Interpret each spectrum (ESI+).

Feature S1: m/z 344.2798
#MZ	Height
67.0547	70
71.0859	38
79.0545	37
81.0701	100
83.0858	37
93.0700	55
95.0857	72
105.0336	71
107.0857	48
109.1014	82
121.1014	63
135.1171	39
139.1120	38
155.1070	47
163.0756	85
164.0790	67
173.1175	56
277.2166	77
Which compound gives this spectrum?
Fragments: 277.2166 C18H29O2+, 163.0756 C10H11O2+, 109.1014 C8H13+, 105.0336 C7H5O+, 95.0857 C7H11+, 81.0701 C6H9+. Composition C19H38NO4+; not identified further. Eluted at 5.4 min.

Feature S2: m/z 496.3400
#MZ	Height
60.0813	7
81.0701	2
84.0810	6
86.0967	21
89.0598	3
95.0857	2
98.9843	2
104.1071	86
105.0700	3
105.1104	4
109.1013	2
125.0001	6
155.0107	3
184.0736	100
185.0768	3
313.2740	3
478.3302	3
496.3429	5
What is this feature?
Fragments: 184.0736 C5H15NO4P+, 104.1071 C5H14NO+. lysophosphatidylcholine; LPC 16:0; C24H50NO7P; [M+H]+. Eluted at 5.6 min.

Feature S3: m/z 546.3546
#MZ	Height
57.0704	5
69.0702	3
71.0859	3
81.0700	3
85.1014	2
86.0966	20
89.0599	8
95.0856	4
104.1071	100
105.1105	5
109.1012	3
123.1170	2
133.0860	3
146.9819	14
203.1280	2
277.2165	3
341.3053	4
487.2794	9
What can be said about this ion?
Neutral losses: C3H9N (trimethylamine) to 487.2794. Marker ions: 104.1071 choline. LPC 18:0, C26H54NO7P, [M+Na]+ (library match). Eluted at 5.7 min.

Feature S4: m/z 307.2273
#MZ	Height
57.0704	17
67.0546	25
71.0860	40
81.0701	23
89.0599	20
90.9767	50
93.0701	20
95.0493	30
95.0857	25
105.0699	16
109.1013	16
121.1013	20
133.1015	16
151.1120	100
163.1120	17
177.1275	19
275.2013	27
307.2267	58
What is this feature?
Peaks explained: 275.2013 C18H27O2+, 151.1120 C10H15O+, 95.0493 C6H7O+, 71.0860 C5H11+. Composition C19H31O3+; not identified further. Eluted at 5.8 min.

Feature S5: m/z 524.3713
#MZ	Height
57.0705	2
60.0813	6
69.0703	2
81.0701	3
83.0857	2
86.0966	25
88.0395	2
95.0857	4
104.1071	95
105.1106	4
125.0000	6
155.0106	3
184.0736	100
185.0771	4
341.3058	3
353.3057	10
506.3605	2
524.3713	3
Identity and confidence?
Fragments: 184.0736 C5H15NO4P+, 104.1071 C5H14NO+, 86.0966 C5H12N+. Level 3: LPC 18:0 | C26H54NO7P | [M+H]+. Branching and the place of the chain on the backbone are not determined. Eluted at 5.8 min.

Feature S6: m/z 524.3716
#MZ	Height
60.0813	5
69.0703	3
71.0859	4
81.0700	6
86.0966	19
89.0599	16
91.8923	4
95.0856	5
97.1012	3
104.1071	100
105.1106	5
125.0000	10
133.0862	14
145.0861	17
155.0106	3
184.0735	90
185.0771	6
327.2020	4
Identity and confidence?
Assigned ions: 184.0735 C5H15NO4P+, 145.0861 C7H13O3+, 125.0000 C2H6O4P+, 104.1071 C5H14NO+, 86.0966 C5H12N+, 81.0700 C6H9+. Fragments are those of a lysophosphatidylcholine. Mass fits LPC 18:0, C26H54NO7P, as [M+H]+. Eluted at 6.0 min.

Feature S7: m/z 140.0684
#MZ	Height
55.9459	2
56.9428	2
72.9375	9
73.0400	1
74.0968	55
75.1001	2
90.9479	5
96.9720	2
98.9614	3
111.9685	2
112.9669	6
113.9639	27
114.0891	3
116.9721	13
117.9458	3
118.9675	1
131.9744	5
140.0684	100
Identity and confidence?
No annotation. Eluted at 6.1 min.

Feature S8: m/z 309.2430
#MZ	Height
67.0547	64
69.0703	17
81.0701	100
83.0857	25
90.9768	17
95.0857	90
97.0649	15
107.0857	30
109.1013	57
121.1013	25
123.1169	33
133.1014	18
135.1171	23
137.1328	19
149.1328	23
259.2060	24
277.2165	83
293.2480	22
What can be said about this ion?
Fragments: 95.0857 C7H11+, 81.0701 C6H9+. Composition C19H33O3+; not identified further. Eluted at 6.1 min.

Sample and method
Species: Mus musculus
Acquired on: Q Exactive
Method: C18 positive mode DDA Q Exactive
Material: feces
Project: Maternal Infant Mouse Antibiotics
